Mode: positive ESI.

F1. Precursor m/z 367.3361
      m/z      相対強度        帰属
 367.3367       999 C27H43+ precursor
  95.0855       311  C7H11+
 145.1012       286 C11H13+
 159.1176       155 C12H15+
 109.1013       145  C8H13+
  71.0856       125  C5H11+
 173.1329       123 C13H17+
  57.0704       122   C4H9+
  81.0700       122   C6H9+
 147.1165       121 C11H15+
 123.1168       104  C9H15+
 246.9867        76
  69.0704        75   C5H9+
  67.0544        73   C5H7+
 351.9607        71
  55.0547        69   C4H7+
  93.0698        69   C7H9+
  93.0846        67
Annotation: The ion is C27H43+. Likely class: Steroids and steroid derivatives. (p = 1.00). Retention 511 s.

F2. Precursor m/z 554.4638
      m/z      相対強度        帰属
  89.0598       999
 133.0862       599
 327.2017       405 C14H31O8+
 369.3351       289
  88.0394       143
 177.1127        87
 106.0496        85
 548.9533        70
 338.6543        67
 291.0471        62
  90.0629        55
 142.0095        54
  71.0856        52  C5H11+
  66.9277        46
Annotation: Likely formula C29H60O8 ([M+NH4]+, ion C29H64NO8+). (p = 0.95). Retention 443 s.
Ranked candidates for C29H60O8 [M+NH4]+: CCCCCCCCCCCCCCCOCCOCCOCCOCCOCCOCCOCCO, p=0.24 | CCCCCCCCCCCCCC(C)OCCOCCOCCOCCOCCOCCOCCO (in silico), p=0.06 | none of these, p=0.70

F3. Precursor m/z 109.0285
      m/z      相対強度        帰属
  81.0337       999 C5H5O+ (loss of CO)
  53.0391       360 C4H5+ (loss of C2O2)
 109.0284       263 C6H5O2+ precursor
  83.0605       134
  93.0448       108
  55.0296        82
  82.0407        67
 105.0033        56
  86.9927        33
 100.0244        31
  51.0236        17
  68.9826        10
Annotation: The ion is C6H5O2+. (p = 1.00). Retention 19 s.
Ranked candidates: 1,4-benzoquinone, O=C1C=CC(=O)C=C1 as [M+H]+, p=0.27 | 5-Hydroxymethyl-2-furancarboxaldehyde, O=Cc1ccc(CO)o1 as [M+H-H2O]+, p=0.10 | 1,2-Benzoquinone, O=C1C=CC=CC1=O as [M+H]+, p=0.06 | none of these, p=0.57

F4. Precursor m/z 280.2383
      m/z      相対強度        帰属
 280.2383       999 C16H30N3O+ precursor
 209.1647       618 C12H21N2O+ (loss of C4H9N)
  72.0811       349 C4H10N+
 192.8054        28
 263.3164        25
  61.0830        22
Annotation: Likely formula C16H29N3O ([M+H]+, ion C16H30N3O+). (p = 0.90). Retention 152 s.
Ranked candidates for C16H29N3O [M+H]+: CC(C)CC1(c2nnc(CCNC(C)C)o2)CCCC1, p=0.05 | CC(C)NCc1nnc(C2CCC(C(C)(C)C)CC2)o1, p=0.03 | CCCNCCc1nnc(C2(CC(C)C)CCCC2)o1, p=0.03 | none of these, p=0.89

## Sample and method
Organism or sample type: Mus musculus
Acquired on: Q Exactive
Preparation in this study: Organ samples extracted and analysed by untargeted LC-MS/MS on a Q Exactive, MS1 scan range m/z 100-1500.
Material: lung
Sex: female
Study: ABX 3D Mouse Plates 22-28
